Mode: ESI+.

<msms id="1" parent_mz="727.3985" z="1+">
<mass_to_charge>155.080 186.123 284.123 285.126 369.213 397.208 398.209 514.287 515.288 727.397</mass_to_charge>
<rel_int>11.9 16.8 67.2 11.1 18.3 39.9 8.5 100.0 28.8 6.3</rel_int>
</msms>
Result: Ion C32H55N8O11+, likely [M+H]+ of C32H54N8O11; structure open. Class: Carboxylic acids and derivatives. Retention time: 3.7 min.
Possible structures for C32H54N8O11 [M+H]+ (probability): CCC(C)C(NC(=O)C(CCC(=O)O)NC(=O)CNC(=O)C1CCCN1C(=O)C(NC(=O)C(N)CC(N)=O)C(C)C)C(=O)NC(C(=O)O)C(C)C (in silico) (8%); CC(C)CC(NC(=O)C(CCC(=O)O)NC(=O)CNC(=O)C1CCCN1C(=O)C(NC(=O)C(N)CC(N)=O)C(C)C)C(=O)NC(C(=O)O)C(C)C (in silico) (3%); none of these (89%)
Peak assignments: 155.080 = C7H11N2O2+; 186.123 = C8H16N3O2+; 727.397 = C32H55N8O11+ precursor

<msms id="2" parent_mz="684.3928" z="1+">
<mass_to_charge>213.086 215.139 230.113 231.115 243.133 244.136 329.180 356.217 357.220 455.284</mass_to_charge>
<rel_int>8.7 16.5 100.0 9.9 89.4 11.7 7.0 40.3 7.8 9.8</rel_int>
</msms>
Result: Ion C31H54N7O10+, likely [M+H]+ of C31H53N7O10; structure open. Class: Carboxylic acids and derivatives. Retention time: 3.7 min.
Peak assignments: 215.139 = C10H19N2O3+

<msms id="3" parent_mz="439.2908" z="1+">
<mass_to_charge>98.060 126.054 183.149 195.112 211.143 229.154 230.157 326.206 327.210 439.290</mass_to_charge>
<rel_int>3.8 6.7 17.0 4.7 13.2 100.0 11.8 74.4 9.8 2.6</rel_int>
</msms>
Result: Ion C22H39N4O5+, likely [M+H]+ of C22H38N4O5; structure open. Class: Polypeptides. Retention time: 3.7 min.
Possible structures for C22H38N4O5 [M+H]+ (probability): CC(C)CC(N)C(=O)N1CCCC1C(=O)N1CCCC1C(=O)NC(CC(C)C)C(=O)O (9%); CCC(C)C(N)C(=O)N1CCCC1C(=O)N1CCCC1C(=O)NC(CC(C)C)C(=O)O (in silico) (7%); CCC(C)C(NC(=O)C1CCCN1C(=O)C1CCCN1C(=O)C(N)CC(C)C)C(=O)O (in silico) (4%); CCC(C)C(N)C(=O)N1CCCC1C(=O)N1CCCC1C(=O)NC(C(=O)O)C(C)CC (in silico) (4%); none of these (76%)
Peak assignments: 126.054 = C6H8NO2+; 183.149 = C10H19N2O+; 195.112 = C10H15N2O2+; 211.143 = C11H19N2O2+; 229.154 = C11H21N2O3+; 326.206 = C16H28N3O4+ (loss of C6H11NO); 439.290 = C22H39N4O5+ precursor

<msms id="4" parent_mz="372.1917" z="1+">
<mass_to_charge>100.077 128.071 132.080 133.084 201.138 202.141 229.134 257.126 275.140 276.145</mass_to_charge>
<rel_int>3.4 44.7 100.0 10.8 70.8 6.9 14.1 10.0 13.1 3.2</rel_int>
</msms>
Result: Ion C20H26N3O4+, likely [M+H]+ of C20H25N3O4; structure open. Class: Carboxylic acids and derivatives. Retention time: 3.7 min.
Peak assignments: 128.071 = C6H10NO2+; 132.080 = C9H10N+; 201.138 = C13H17N2+ (loss of C7H9NO4); 229.134 = C14H17N2O+ (loss of C6H9NO3); 257.126 = C15H17N2O2+ (loss of C5H9NO2)

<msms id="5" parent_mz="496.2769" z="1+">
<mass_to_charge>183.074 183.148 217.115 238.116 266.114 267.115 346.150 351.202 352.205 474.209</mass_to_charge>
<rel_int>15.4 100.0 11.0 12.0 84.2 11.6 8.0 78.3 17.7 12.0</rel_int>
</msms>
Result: Ion C23H38N5O7+, likely [M+H]+ of C23H37N5O7; structure open. Class: Polypeptides. Retention time: 3.7 min.
Possible structures for C23H37N5O7 [M+H]+ (probability): CCC(C)C(NC(=O)C1CCCN1C(=O)CNC(=O)C1CCC(=O)N1)C(=O)NC(C(=O)O)C(C)C (in silico) (15%); CC(C)CC(NC(=O)C1CCCN1C(=O)CNC(=O)C1CCC(=O)N1)C(=O)NC(C(=O)O)C(C)C (in silico) (4%); none of these (81%)
Peak assignments: 183.074 = C8H11N2O3+; 183.148 = C10H19N2O+; 238.116 = C11H16N3O3+

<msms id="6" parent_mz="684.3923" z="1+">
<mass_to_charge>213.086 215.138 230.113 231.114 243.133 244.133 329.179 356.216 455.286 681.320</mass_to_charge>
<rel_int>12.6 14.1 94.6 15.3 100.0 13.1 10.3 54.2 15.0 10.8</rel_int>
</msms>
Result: Ion C31H54N7O10+, likely [M+H]+ of C31H53N7O10; structure open. Class: Carboxylic acids and derivatives. Retention time: 3.8 min.
Peak assignments: 215.138 = C10H19N2O3+

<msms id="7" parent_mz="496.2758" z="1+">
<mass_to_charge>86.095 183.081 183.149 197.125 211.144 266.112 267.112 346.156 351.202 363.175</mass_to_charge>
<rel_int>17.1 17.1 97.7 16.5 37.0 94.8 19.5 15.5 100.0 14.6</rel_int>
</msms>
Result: Ion C23H38N5O7+, likely [M+H]+ of C23H37N5O7; structure open. Class: Polypeptides. Retention time: 3.8 min.
Possible structures for C23H37N5O7 [M+H]+ (probability): CCC(C)C(NC(=O)C1CCCN1C(=O)CNC(=O)C1CCC(=O)N1)C(=O)NC(C(=O)O)C(C)C (in silico) (15%); CC(C)CC(NC(=O)C1CCCN1C(=O)CNC(=O)C1CCC(=O)N1)C(=O)NC(C(=O)O)C(C)C (in silico) (4%); none of these (81%)
Peak assignments: 86.095 = C5H12N+; 183.081 = C13H11O+; 183.149 = C10H19N2O+; 197.125 = C5H17N4O4+; 211.144 = C11H19N2O2+; 266.112 = C12H16N3O4+; 267.112 = C16H15N2O2+; 346.156 = C14H24N3O7+ (loss of C9H14N2); 363.175 = C20H27O6+ (loss of C3H11N5O)

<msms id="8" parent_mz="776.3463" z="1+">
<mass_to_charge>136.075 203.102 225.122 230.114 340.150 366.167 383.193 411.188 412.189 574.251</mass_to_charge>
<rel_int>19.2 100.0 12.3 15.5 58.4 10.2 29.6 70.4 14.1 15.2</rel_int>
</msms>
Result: Ion C35H50N7O13+, likely [M+H]+ of C35H49N7O13; structure open. Class: Polypeptides. Retention time: 3.8 min.
Possible structures for C35H49N7O13 [M+H]+ (probability): CC(C)CC(NC(=O)C1CCC(=O)N1)C(=O)NC(CC(=O)O)C(=O)NC(C)C(=O)NC(Cc1ccc(O)cc1)C(=O)N1CCCC1C(=O)NC(CO)C(=O)O (in silico) (10%); none of these (90%)
Peak assignments: 136.075 = C8H10NO+; 225.122 = C11H17N2O3+

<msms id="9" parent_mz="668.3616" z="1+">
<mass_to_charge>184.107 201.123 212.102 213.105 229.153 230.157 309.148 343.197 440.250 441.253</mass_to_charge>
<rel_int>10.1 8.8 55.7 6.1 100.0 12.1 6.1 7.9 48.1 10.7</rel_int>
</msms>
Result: Ion C30H50N7O10+, likely [M+H]+ of C30H49N7O10; structure open. Class: Peptidomimetics. Retention time: 3.8 min.
Peak assignments: 184.107 = C8H14N3O2+; 201.123 = C9H17N2O3+; 212.102 = C9H14N3O3+; 229.153 = C11H21N2O3+

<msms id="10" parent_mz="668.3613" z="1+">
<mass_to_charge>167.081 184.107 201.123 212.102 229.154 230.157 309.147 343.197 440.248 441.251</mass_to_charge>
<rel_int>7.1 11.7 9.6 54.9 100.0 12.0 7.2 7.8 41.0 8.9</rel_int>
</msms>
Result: Ion C30H50N7O10+, likely [M+H]+ of C30H49N7O10; structure open. Class: Peptidomimetics. Retention time: 3.8 min.
Peak assignments: 167.081 = C8H11N2O2+; 184.107 = C8H14N3O2+; 201.123 = C9H17N2O3+; 212.102 = C9H14N3O3+; 229.154 = C11H21N2O3+; 309.147 = C20H21O3+

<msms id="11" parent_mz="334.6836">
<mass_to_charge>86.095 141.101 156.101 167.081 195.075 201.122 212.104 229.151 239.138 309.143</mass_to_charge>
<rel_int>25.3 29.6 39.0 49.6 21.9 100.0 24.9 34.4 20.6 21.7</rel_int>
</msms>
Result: No annotation. Retention time: 3.9 min.

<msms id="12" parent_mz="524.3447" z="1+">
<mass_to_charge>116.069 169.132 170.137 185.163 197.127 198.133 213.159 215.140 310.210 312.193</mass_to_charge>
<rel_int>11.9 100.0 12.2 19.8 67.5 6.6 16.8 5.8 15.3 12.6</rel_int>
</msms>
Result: Ion C26H46N5O6+, likely [M+H]+ of C26H45N5O6; structure open. Class: Polypeptides. Retention time: 3.9 min.
Possible structures for C26H45N5O6 [M+H]+ (probability): CC(C)CC(NC(=O)C(N)C(C)C)C(=O)N1CCCC1C(=O)NC(C(=O)N1CCCC1C(=O)O)C(C)C (45%); CCC(C)C(NC(=O)C(N)C(C)C)C(=O)N1CCCC1C(=O)NC(C(=O)N1CCCC1C(=O)O)C(C)C (in silico) (5%); none of these (50%)
Peak assignments: 116.069 = C5H10NO2+; 169.132 = C9H17N2O+; 185.163 = C10H21N2O+; 197.127 = C10H17N2O2+; 213.159 = C11H21N2O2+; 310.210 = C16H28N3O3+

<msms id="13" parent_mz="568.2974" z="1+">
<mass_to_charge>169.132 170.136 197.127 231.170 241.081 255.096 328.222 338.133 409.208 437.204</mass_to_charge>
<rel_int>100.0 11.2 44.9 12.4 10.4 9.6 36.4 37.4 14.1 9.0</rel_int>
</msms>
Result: Ion C26H42N5O9+, likely [M+H]+ of C26H41N5O9; structure open. Class: Polypeptides. Retention time: 3.9 min.
Possible structures for C26H41N5O9 [M+H]+ (probability): CC(C)CC(NC(=O)C(NC(=O)C1CCCN1C(=O)C(CCC(=O)O)NC(=O)C1CCC(=O)N1)C(C)C)C(=O)O (in silico) (8%); CCC(C)C(NC(=O)C(NC(=O)C1CCCN1C(=O)C(CCC(=O)O)NC(=O)C1CCC(=O)N1)C(C)C)C(=O)O (in silico) (3%); none of these (89%)
Peak assignments: 169.132 = C9H17N2O+; 197.127 = C10H17N2O2+; 231.170 = C11H23N2O3+; 241.081 = C10H13N2O5+; 255.096 = C11H15N2O5+; 328.222 = C16H30N3O4+; 338.133 = C15H20N3O6+

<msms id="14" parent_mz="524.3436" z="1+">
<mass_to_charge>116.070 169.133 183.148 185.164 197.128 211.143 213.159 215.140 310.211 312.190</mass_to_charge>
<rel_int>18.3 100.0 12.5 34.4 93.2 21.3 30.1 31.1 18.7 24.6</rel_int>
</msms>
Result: Ion C26H46N5O6+, likely [M+H]+ of C26H45N5O6; structure open. Class: Polypeptides. Retention time: 3.9 min.
Possible structures for C26H45N5O6 [M+H]+ (probability): CC(C)CC(NC(=O)C(N)C(C)C)C(=O)N1CCCC1C(=O)NC(C(=O)N1CCCC1C(=O)O)C(C)C (45%); CCC(C)C(NC(=O)C(N)C(C)C)C(=O)N1CCCC1C(=O)NC(C(=O)N1CCCC1C(=O)O)C(C)C (in silico) (5%); none of these (50%)
Peak assignments: 116.070 = C5H10NO2+; 169.133 = C9H17N2O+; 183.148 = C10H19N2O+; 185.164 = C10H21N2O+; 197.128 = C10H17N2O2+; 211.143 = C11H19N2O2+; 213.159 = C11H21N2O2+; 310.211 = C16H28N3O3+; 312.190 = C15H26N3O4+

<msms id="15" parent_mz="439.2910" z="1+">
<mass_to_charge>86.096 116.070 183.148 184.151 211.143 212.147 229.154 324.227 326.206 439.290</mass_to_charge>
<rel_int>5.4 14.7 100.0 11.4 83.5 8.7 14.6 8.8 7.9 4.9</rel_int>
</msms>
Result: Ion C22H39N4O5+, likely [M+H]+ of C22H38N4O5; structure open. Class: Polypeptides. Retention time: 4.0 min.
Possible structures for C22H38N4O5 [M+H]+ (probability): CC(C)CC(N)C(=O)N1CCCC1C(=O)NC(CC(C)C)C(=O)N1CCCC1C(=O)O (in silico) (7%); CCC(C)C(N)C(=O)N1CCCC1C(=O)NC(CC(C)C)C(=O)N1CCCC1C(=O)O (in silico) (4%); CCC(C)C(NC(=O)C1CCCN1C(=O)C(N)CC(C)C)C(=O)N1CCCC1C(=O)O (in silico) (3%); none of these (86%)
Peak assignments: 86.096 = C5H12N+; 116.070 = C5H10NO2+; 183.148 = C10H19N2O+; 211.143 = C11H19N2O2+; 229.154 = C11H21N2O3+; 324.227 = C17H30N3O3+ (loss of C5H9NO2); 326.206 = C16H28N3O4+ (loss of C6H11NO); 439.290 = C22H39N4O5+ precursor

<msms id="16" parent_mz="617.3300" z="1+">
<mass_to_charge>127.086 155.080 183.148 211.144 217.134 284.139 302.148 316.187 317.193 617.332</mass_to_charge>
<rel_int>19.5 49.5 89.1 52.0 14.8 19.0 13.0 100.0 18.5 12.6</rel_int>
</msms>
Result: Ion C30H45N6O8+, likely [M+H]+ of C30H44N6O8; structure open. Class: Polypeptides. Retention time: 4.0 min.
Possible structures for C30H44N6O8 [M+H]+ (probability): CC(C)CC(NC(=O)C1CCCN1C(=O)C(Cc1ccccc1)NC(=O)C1CCCN1C(=O)CN)C(=O)NC(CO)C(=O)O (in silico) (8%); CCC(C)C(NC(=O)C1CCCN1C(=O)C(Cc1ccccc1)NC(=O)C1CCCN1C(=O)CN)C(=O)NC(CO)C(=O)O (in silico) (8%); none of these (84%)
Peak assignments: 127.086 = C6H11N2O+; 155.080 = C7H11N2O2+; 183.148 = C10H19N2O+; 211.144 = C11H19N2O2+; 217.134 = C13H17N2O+; 302.148 = C16H20N3O3+; 617.332 = C30H45N6O8+ precursor

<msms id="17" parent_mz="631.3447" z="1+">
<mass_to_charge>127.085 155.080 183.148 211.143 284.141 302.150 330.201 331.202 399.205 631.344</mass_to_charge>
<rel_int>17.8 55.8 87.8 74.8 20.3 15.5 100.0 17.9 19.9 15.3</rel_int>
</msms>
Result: Ion C31H47N6O8+, likely [M+H]+ of C31H46N6O8; structure open. Class: Polypeptides. Retention time: 4.1 min.
Peak assignments: 155.080 = C7H11N2O2+; 183.148 = C10H19N2O+; 211.143 = C11H19N2O2+; 284.141 = C21H18N+; 330.201 = C15H28N3O5+; 631.344 = C31H47N6O8+ precursor

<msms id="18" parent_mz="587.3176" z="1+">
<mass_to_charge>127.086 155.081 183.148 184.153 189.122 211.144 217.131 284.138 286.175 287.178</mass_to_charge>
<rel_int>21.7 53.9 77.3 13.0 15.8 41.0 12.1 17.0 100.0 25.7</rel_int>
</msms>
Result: Ion C29H43N6O7+, likely [M+H]+ of C29H42N6O7; structure open. Class: Polypeptides. Retention time: 4.2 min.
Peak assignments: 127.086 = C6H11N2O+; 155.081 = C7H11N2O2+; 183.148 = C10H19N2O+; 189.122 = C8H17N2O3+; 211.144 = C11H19N2O2+; 217.131 = C13H17N2O+; 284.138 = C16H18N3O2+; 286.175 = C13H24N3O4+

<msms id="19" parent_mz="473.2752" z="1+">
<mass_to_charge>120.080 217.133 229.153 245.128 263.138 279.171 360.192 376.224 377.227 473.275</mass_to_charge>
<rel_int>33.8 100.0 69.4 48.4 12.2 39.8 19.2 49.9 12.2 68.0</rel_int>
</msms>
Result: Ion C25H37N4O5+, likely [M+H]+ of C25H36N4O5; structure open. Class: Polypeptides. Retention time: 4.2 min.
Peak assignments: 120.080 = C8H10N+; 217.133 = C13H17N2O+; 229.153 = C11H21N2O3+; 245.128 = C14H17N2O2+; 263.138 = C14H19N2O3+; 473.275 = C25H37N4O5+ precursor

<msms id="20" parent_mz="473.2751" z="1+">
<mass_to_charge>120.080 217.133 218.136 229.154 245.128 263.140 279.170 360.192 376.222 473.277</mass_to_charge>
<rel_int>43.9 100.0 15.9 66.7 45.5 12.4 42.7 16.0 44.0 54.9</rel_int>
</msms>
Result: Ion C25H37N4O5+, likely [M+H]+ of C25H36N4O5; structure open. Class: Polypeptides. Retention time: 4.2 min.
Peak assignments: 120.080 = C8H10N+; 217.133 = C13H17N2O+; 229.154 = C11H21N2O3+; 245.128 = C14H17N2O2+; 279.170 = C15H23N2O3+ (loss of C10H14N2O2); 376.222 = C20H30N3O4+ (loss of C5H7NO); 473.277 = C25H37N4O5+ precursor

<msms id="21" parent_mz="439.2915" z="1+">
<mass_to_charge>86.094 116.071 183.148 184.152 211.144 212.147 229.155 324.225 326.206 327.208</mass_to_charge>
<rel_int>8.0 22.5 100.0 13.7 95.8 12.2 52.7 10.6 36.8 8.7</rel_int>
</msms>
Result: Ion C22H39N4O5+, likely [M+H]+ of C22H38N4O5; structure open. Class: Polypeptides. Retention time: 4.2 min.
Possible structures for C22H38N4O5 [M+H]+ (probability): CC(C)CC(N)C(=O)N1CCCC1C(=O)N1CCCC1C(=O)NC(CC(C)C)C(=O)O (9%); CCC(C)C(N)C(=O)N1CCCC1C(=O)N1CCCC1C(=O)NC(CC(C)C)C(=O)O (in silico) (7%); CCC(C)C(NC(=O)C1CCCN1C(=O)C1CCCN1C(=O)C(N)CC(C)C)C(=O)O (in silico) (4%); CCC(C)C(N)C(=O)N1CCCC1C(=O)N1CCCC1C(=O)NC(C(=O)O)C(C)CC (in silico) (4%); none of these (76%)
Peak assignments: 116.071 = C5H10NO2+; 183.148 = C10H19N2O+; 211.144 = C11H19N2O2+; 229.155 = C11H21N2O3+; 324.225 = C17H30N3O3+ (loss of C5H9NO2); 326.206 = C16H28N3O4+ (loss of C6H11NO)

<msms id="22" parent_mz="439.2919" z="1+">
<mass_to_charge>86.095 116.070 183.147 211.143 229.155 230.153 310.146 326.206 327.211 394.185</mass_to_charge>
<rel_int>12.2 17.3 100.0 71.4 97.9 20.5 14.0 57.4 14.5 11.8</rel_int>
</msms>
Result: Ion C22H39N4O5+, likely [M+H]+ of C22H38N4O5; structure open. Class: Polypeptides. Retention time: 4.3 min.
Possible structures for C22H38N4O5 [M+H]+ (probability): CC(C)CC(N)C(=O)N1CCCC1C(=O)N1CCCC1C(=O)NC(CC(C)C)C(=O)O (9%); CCC(C)C(N)C(=O)N1CCCC1C(=O)N1CCCC1C(=O)NC(CC(C)C)C(=O)O (in silico) (7%); CCC(C)C(NC(=O)C1CCCN1C(=O)C1CCCN1C(=O)C(N)CC(C)C)C(=O)O (in silico) (4%); CCC(C)C(N)C(=O)N1CCCC1C(=O)N1CCCC1C(=O)NC(C(=O)O)C(C)CC (in silico) (4%); none of these (76%)
Peak assignments: 86.095 = C5H12N+; 116.070 = C5H10NO2+; 183.147 = C10H19N2O+; 211.143 = C11H19N2O2+; 229.155 = C11H21N2O3+; 230.153 = C15H20NO+; 326.206 = C16H28N3O4+ (loss of C6H11NO)

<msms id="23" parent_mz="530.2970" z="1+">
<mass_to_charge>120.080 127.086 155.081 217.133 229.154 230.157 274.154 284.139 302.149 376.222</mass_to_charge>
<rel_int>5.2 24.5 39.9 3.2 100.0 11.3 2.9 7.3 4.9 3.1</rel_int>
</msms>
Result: Ion C27H40N5O6+, likely [M+H]+ of C27H39N5O6; structure open. Class: Polypeptides. Retention time: 4.4 min.
Possible structures for C27H39N5O6 [M+H]+ (probability): CCC(C)C(NC(=O)C1CCCN1C(=O)C(Cc1ccccc1)NC(=O)C1CCCN1C(=O)CN)C(=O)O (49%); CC(C)CC(NC(=O)C1CCCN1C(=O)C(Cc1ccccc1)NC(=O)C1CCCN1C(=O)CN)C(=O)O (21%); none of these (30%)
Peak assignments: 120.080 = C8H10N+; 127.086 = C6H11N2O+; 155.081 = C7H11N2O2+; 229.154 = C11H21N2O3+; 302.149 = C16H20N3O3+

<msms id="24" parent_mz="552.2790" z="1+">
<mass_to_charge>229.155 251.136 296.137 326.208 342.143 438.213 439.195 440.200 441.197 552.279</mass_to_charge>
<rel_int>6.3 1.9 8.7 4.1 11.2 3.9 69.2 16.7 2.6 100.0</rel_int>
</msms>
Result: Ion C27H39N5NaO6+, likely [M+Na]+ of C27H39N5O6; structure open. Class: Polypeptides. Retention time: 4.4 min.
Possible structures for C27H39N5O6 [M+Na]+ (probability): CCC(C)C(NC(=O)C1CCCN1C(=O)C(Cc1ccccc1)NC(=O)C1CCCN1C(=O)CN)C(=O)O (48%); CC(C)CC(NC(=O)C1CCCN1C(=O)C(Cc1ccccc1)NC(=O)C1CCCN1C(=O)CN)C(=O)O (11%); none of these (41%)

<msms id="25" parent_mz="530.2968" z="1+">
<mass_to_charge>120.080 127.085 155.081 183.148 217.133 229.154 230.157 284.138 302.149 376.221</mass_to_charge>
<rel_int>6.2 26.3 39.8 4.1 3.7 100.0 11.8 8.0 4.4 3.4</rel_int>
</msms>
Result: Ion C27H40N5O6+, likely [M+H]+ of C27H39N5O6; structure open. Class: Polypeptides. Retention time: 4.4 min.
Possible structures for C27H39N5O6 [M+H]+ (probability): CCC(C)C(NC(=O)C1CCCN1C(=O)C(Cc1ccccc1)NC(=O)C1CCCN1C(=O)CN)C(=O)O (49%); CC(C)CC(NC(=O)C1CCCN1C(=O)C(Cc1ccccc1)NC(=O)C1CCCN1C(=O)CN)C(=O)O (21%); none of these (30%)
Peak assignments: 120.080 = C8H10N+; 127.085 = C6H11N2O+; 155.081 = C7H11N2O2+; 183.148 = C10H19N2O+; 229.154 = C11H21N2O3+; 284.138 = C16H18N3O2+; 302.149 = C16H20N3O3+

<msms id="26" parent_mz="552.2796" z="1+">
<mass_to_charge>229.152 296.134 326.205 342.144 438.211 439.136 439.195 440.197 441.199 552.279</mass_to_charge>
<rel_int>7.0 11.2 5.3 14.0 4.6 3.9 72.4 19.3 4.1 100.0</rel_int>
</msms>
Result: Ion C27H39N5NaO6+, likely [M+Na]+ of C27H39N5O6; structure open. Class: Polypeptides. Retention time: 4.4 min.
Possible structures for C27H39N5O6 [M+Na]+ (probability): CCC(C)C(NC(=O)C1CCCN1C(=O)C(Cc1ccccc1)NC(=O)C1CCCN1C(=O)CN)C(=O)O (48%); CC(C)CC(NC(=O)C1CCCN1C(=O)C(Cc1ccccc1)NC(=O)C1CCCN1C(=O)CN)C(=O)O (11%); none of these (41%)

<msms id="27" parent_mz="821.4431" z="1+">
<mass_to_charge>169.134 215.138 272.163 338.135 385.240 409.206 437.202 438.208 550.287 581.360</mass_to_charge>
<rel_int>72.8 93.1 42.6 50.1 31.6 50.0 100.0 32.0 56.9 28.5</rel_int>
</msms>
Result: Ion C38H61N8O12+, likely [M+H]+ of C38H60N8O12; structure open. Retention time: 4.5 min.
Possible structures for C38H60N8O12 [M+H]+ (probability): CC(C)CC(NC(=O)C(NC(=O)C1CCCN1C(=O)C(CCC(=O)O)NC(=O)C1CCC(=O)N1)C(C)C)C(=O)NCC(=O)N1CCCC1C(=O)NC(C(=O)O)C(C)C (in silico) (20%); none of these (80%)
Peak assignments: 169.134 = C9H17N2O+; 215.138 = C10H19N2O3+; 272.163 = C17H22NO2+

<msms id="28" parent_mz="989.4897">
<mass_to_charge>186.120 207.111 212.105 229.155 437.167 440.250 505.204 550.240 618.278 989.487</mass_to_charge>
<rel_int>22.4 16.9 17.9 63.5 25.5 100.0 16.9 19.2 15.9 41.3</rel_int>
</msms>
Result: Not annotated. Retention time: 4.5 min.

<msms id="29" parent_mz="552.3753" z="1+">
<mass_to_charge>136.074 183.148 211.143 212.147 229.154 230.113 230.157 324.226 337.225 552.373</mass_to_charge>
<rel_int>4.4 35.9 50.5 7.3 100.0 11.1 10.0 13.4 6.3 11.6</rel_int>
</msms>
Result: Ion C28H50N5O6+, likely [M+H]+ of C28H49N5O6; structure open. Retention time: 4.8 min.
Possible structures for C28H49N5O6 [M+H]+ (probability): CC(C)CC(N)C(=O)N1CCCC1C(=O)NC(CC(C)C)C(=O)N1CCCC1C(=O)NC(CC(C)C)C(=O)O (33%); CCC(C)C(N)C(=O)N1CCCC1C(=O)NC(C(=O)N1CCCC1C(=O)NC(C(=O)O)C(C)CC)C(C)CC (in silico) (10%); none of these (57%)
Peak assignments: 136.074 = C8H10NO+; 183.148 = C10H19N2O+; 211.143 = C11H19N2O2+; 229.154 = C11H21N2O3+; 324.226 = C17H30N3O3+; 552.373 = C28H50N5O6+ precursor

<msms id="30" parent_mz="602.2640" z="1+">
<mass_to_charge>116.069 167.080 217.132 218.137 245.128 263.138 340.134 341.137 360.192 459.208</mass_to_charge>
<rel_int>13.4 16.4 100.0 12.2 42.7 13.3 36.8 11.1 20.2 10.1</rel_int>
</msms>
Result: Ion C29H40N5O7S+, likely [M+H]+ of C29H39N5O7S; structure open. Retention time: 4.8 min.
Possible structures for C29H39N5O7S [M+H]+ (probability): CSCCC(NC(=O)C1CCC(=O)N1)C(=O)N1CCCC1C(=O)NC(Cc1ccccc1)C(=O)N1CCCC1C(=O)O (in silico) (22%); none of these (78%)
Peak assignments: 116.069 = C5H10NO2+; 167.080 = C8H11N2O2+; 217.132 = C13H17N2O+; 245.128 = C14H17N2O2+

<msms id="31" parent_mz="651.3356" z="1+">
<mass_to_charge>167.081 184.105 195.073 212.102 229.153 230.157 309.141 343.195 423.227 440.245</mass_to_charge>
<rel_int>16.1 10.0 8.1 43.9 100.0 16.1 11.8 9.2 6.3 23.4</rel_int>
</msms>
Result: Ion C30H47N6O10+, likely [M+H]+ of C30H46N6O10; structure open. Retention time: 4.8 min.
Peak assignments: 167.081 = C8H11N2O2+; 212.102 = C9H14N3O3+; 229.153 = C11H21N2O3+; 423.227 = C25H31N2O4+

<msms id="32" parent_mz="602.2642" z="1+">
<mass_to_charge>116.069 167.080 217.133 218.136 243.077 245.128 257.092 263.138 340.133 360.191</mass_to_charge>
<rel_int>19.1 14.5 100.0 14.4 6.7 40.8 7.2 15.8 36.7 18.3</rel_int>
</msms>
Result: Ion C29H40N5O7S+, likely [M+H]+ of C29H39N5O7S; structure open. Retention time: 4.8 min.
Possible structures for C29H39N5O7S [M+H]+ (probability): CSCCC(NC(=O)C1CCC(=O)N1)C(=O)N1CCCC1C(=O)NC(Cc1ccccc1)C(=O)N1CCCC1C(=O)O (in silico) (22%); none of these (78%)
Peak assignments: 116.069 = C5H10NO2+; 167.080 = C8H11N2O2+; 217.133 = C13H17N2O+; 245.128 = C14H17N2O2+; 263.138 = C14H19N2O3+

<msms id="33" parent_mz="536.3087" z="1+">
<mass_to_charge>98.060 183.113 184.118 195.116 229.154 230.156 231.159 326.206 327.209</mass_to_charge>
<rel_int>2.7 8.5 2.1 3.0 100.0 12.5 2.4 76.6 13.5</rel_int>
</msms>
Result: Ion C26H42N5O7+, likely [M+H]+ of C26H41N5O7; structure open. Class: Polypeptides. Retention time: 4.8 min.
Possible structures for C26H41N5O7 [M+H]+ (probability): CCC(C)C(NC(=O)C1CCCN1C(=O)C1CCCN1C(=O)C(NC(=O)C1CCC(=O)N1)C(C)C)C(=O)O (in silico) (10%); CC(C)CC(NC(=O)C1CCCN1C(=O)C1CCCN1C(=O)C(NC(=O)C1CCC(=O)N1)C(C)C)C(=O)O (in silico) (6%); none of these (84%)
Peak assignments: 183.113 = C9H15N2O2+; 229.154 = C11H21N2O3+; 326.206 = C16H28N3O4+

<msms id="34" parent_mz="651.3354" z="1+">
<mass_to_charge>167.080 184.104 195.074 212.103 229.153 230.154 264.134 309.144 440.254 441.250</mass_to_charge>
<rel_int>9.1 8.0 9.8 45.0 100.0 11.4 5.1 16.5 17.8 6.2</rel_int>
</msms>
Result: Ion C30H47N6O10+, likely [M+H]+ of C30H46N6O10; structure open. Retention time: 4.8 min.
Peak assignments: 167.080 = C8H11N2O2+; 229.153 = C11H21N2O3+

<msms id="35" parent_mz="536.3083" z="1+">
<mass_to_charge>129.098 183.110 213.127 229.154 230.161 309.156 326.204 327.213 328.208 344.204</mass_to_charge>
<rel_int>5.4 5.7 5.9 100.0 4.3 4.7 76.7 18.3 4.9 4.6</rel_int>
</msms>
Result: Ion C26H42N5O7+, likely [M+H]+ of C26H41N5O7; structure open. Class: Polypeptides. Retention time: 4.9 min.
Possible structures for C26H41N5O7 [M+H]+ (probability): CCC(C)C(NC(=O)C1CCCN1C(=O)C1CCCN1C(=O)C(NC(=O)C1CCC(=O)N1)C(C)C)C(=O)O (in silico) (10%); CC(C)CC(NC(=O)C1CCCN1C(=O)C1CCCN1C(=O)C(NC(=O)C1CCC(=O)N1)C(C)C)C(=O)O (in silico) (6%); none of these (84%)
Peak assignments: 213.127 = C15H17O+; 229.154 = C11H21N2O3+; 326.204 = C16H28N3O4+

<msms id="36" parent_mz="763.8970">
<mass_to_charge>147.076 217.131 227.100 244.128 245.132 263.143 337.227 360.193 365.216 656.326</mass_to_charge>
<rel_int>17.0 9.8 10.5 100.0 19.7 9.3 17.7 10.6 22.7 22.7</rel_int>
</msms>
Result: Unknown. Retention time: 5.0 min.

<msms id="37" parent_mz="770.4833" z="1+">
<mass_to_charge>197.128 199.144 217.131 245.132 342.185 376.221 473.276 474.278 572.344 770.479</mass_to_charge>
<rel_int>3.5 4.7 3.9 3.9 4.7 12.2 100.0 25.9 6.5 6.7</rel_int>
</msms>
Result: Ion C40H64N7O8+, likely [M+H]+ of C40H63N7O8; structure open. Class: Polypeptides. Retention time: 5.2 min.
Possible structures for C40H63N7O8 [M+H]+ (probability): CC(C)CC(NC(=O)C(Cc1ccccc1)NC(=O)C1CCCN1C(=O)C1CCCN1C(=O)C(NC(=O)C(NC(=O)C(N)C(C)C)C(C)C)C(C)C)C(=O)O (in silico) (15%); none of these (85%)
Peak assignments: 199.144 = C10H19N2O2+; 572.344 = C30H46N5O6+ (loss of C10H18N2O2); 770.479 = C40H64N7O8+ precursor

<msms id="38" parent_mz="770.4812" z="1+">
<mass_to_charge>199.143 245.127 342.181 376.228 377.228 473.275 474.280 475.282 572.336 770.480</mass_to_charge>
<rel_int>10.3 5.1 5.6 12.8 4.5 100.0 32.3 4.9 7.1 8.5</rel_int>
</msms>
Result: Ion C40H64N7O8+, likely [M+H]+ of C40H63N7O8; structure open. Class: Polypeptides. Retention time: 5.3 min.
Possible structures for C40H63N7O8 [M+H]+ (probability): CC(C)CC(NC(=O)C(Cc1ccccc1)NC(=O)C1CCCN1C(=O)C1CCCN1C(=O)C(NC(=O)C(NC(=O)C(N)C(C)C)C(C)C)C(C)C)C(=O)O (in silico) (15%); none of these (85%)
Peak assignments: 199.143 = C10H19N2O2+; 245.127 = C14H17N2O2+; 770.480 = C40H64N7O8+ precursor

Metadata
Sample origin: Staphylococcus aureus
MS platform: impact
This injection: medium: RPMI + 10% LB; time: 3.5 h; strain: LAC; method: positive polarity, MS2
Title: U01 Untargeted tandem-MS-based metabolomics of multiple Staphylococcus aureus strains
Keywords: staphylococcus aureus, Tandem-MS, MS/MS, Untargeted
